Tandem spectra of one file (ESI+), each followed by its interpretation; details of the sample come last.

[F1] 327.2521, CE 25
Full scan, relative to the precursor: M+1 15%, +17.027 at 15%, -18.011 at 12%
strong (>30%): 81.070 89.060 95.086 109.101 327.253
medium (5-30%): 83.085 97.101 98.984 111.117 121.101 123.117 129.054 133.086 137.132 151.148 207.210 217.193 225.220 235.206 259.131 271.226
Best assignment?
Composition C19H35O4+; not identified further. (p = 0.98). Eluted at 1354 s.
Peak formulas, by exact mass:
  327.253 = C19H35O4+ precursor
  235.206 = C16H27O+
  151.148 = C11H19+
  137.132 = C10H17+
  129.054 = C6H9O3+
  123.117 = C9H15+
  121.101 = C9H13+
  111.117 = C8H15+
  109.101 = C8H13+
  97.101 = C7H13+
  95.086 = C7H11+
  83.085 = C6H11+
  81.070 = C6H9+

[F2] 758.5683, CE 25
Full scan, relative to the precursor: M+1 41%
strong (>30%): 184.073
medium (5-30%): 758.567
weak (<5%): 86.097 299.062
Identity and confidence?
Lipid: PC 34:2 (C42H80NO8P, [M+H]+). Eluted at 1355 s.
Peak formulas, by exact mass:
  758.567 = C42H81NO8P+ precursor
  184.073 = C5H15NO4P+

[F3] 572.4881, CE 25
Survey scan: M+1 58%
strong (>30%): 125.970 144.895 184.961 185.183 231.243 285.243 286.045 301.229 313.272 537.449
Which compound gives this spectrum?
Unassigned. Eluted at 1356 s.

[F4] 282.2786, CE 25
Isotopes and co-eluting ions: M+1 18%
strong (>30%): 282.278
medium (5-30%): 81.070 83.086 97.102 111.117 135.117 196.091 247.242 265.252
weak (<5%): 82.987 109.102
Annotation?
C18H35NO, [M+H]+: FA 18:1 amide or an isomer (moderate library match). Double-bond position and branching are not determined. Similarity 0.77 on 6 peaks. Eluted at 1356 s.
Peak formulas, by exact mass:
  282.278 = C18H36NO+ precursor
  265.252 = C18H33O+
  247.242 = C18H31+
  135.117 = C10H15+
  111.117 = C8H15+
  97.102 = C7H13+
  83.086 = C6H11+

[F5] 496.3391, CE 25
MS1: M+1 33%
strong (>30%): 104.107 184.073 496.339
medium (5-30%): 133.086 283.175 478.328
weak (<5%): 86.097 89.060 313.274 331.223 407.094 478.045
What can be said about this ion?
LPC 16:0, C24H50NO7P, [M+H]+; lysophosphatidylcholine by its class-specific fragments. Eluted at 1356 s.
Peak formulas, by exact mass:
  496.339 = C24H51NO7P+ precursor
  478.328 = C24H49NO6P+
  313.274 = C19H37O3+
  184.073 = C5H15NO4P+
  104.107 = C5H14NO+
  86.097 = C5H12N+

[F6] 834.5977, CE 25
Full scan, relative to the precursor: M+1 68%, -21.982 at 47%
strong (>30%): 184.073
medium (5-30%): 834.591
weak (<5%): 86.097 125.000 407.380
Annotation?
Likely formula C48H84NO8P ([M+H]+, ion C48H85NO8P+). (p = 1.00). Eluted at 1357 s.
Peak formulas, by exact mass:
  184.073 = C5H15NO4P+

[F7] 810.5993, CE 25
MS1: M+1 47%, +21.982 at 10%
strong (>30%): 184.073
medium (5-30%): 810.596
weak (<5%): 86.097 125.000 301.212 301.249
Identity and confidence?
[M+H]+ of PC 38:4, C46H84NO8P (rule-based lipid annotation). Eluted at 1358 s.
Peak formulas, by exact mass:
  810.596 = C46H85NO8P+ precursor
  184.073 = C5H15NO4P+

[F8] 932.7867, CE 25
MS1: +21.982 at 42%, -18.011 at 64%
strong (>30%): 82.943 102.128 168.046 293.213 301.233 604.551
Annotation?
No annotation. Eluted at 1358 s.

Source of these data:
Source: Mus musculus
Mass spectrometer: Thermo Q Exactive Plus Orbitrap
Treatment: 24 h fasting, no NAC
Method: positive mode, reversed phase C18
Genotype: wild type
Material: liver
This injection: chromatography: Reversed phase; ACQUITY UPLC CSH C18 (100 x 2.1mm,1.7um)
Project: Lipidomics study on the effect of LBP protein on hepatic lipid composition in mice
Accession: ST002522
